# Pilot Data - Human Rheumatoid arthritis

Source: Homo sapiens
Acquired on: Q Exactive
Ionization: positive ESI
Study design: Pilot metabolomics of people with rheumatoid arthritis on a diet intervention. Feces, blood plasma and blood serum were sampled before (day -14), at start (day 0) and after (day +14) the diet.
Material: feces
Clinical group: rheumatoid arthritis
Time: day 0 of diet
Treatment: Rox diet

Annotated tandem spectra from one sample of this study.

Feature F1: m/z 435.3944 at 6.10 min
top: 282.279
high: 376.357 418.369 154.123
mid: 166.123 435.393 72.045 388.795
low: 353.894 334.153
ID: Best ion formula, uncertain: C27H51N2O2+. Confidence 0.88.
Peak formulas, by exact mass: 435.393: precursor | 418.369: C27H48NO2+ | 376.357: C25H46NO+ | 282.279: C18H36NO+ | 166.123: C10H16NO+ | 154.123: C9H16NO+ | 72.045: C3H6NO+

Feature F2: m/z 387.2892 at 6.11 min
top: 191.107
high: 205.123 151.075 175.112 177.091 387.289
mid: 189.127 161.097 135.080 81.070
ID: Best ion formula, uncertain: C25H39O3+. Confidence 0.89.
Peak formulas, by exact mass: 387.289: precursor | 205.123: C13H17O2+ | 191.107: C12H15O2+ | 189.127: C13H17O+ | 177.091: C11H13O2+ | 175.112: C12H15O+ | 161.097: C11H13O+ | 151.075: C9H11O2+ | 135.080: C9H11O+ | 81.070: C6H9+

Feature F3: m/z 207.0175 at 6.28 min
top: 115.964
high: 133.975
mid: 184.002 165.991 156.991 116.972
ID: Unassigned.

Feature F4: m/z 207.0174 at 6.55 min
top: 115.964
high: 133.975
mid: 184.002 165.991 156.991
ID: Unassigned.

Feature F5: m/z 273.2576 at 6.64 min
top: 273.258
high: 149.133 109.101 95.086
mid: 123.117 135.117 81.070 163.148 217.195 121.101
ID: Ion formula C20H33+; adduct and structure open. Confidence 1.00.
Peak formulas, by exact mass: 273.258: precursor | 217.195: C16H25+ | 163.148: C12H19+ | 149.133: C11H17+ | 135.117: C10H15+ | 123.117: C9H15+ | 121.101: C9H13+ | 109.101: C8H13+ | 95.086: C7H11+ | 81.070: C6H9+

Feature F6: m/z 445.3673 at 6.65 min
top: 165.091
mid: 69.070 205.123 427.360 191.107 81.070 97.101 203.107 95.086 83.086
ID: Ion formula C29H49O3+; adduct and structure open. Confidence 1.00.
Peak formulas, by exact mass: 205.123: C13H17O2+ | 203.107: C13H15O2+ | 191.107: C12H15O2+ | 165.091: C10H13O2+ | 97.101: C7H13+ | 95.086: C7H11+ | 83.086: C6H11+ | 81.070: C6H9+ | 69.070: C5H9+

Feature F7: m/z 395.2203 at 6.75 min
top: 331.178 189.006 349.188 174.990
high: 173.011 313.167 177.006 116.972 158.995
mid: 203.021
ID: No confident match or formula.

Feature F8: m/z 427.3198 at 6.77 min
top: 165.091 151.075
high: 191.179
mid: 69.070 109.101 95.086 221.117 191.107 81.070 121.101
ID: Ion formula C28H43O3+; adduct and structure open. Confidence 0.99.
Peak formulas, by exact mass: 221.117: C13H17O3+ | 191.179: C14H23+ | 191.107: C12H15O2+ | 165.091: C10H13O2+ | 151.075: C9H11O2+ | 121.101: C9H13+ | 109.101: C8H13+ | 95.086: C7H11+ | 81.070: C6H9+ | 69.070: C5H9+
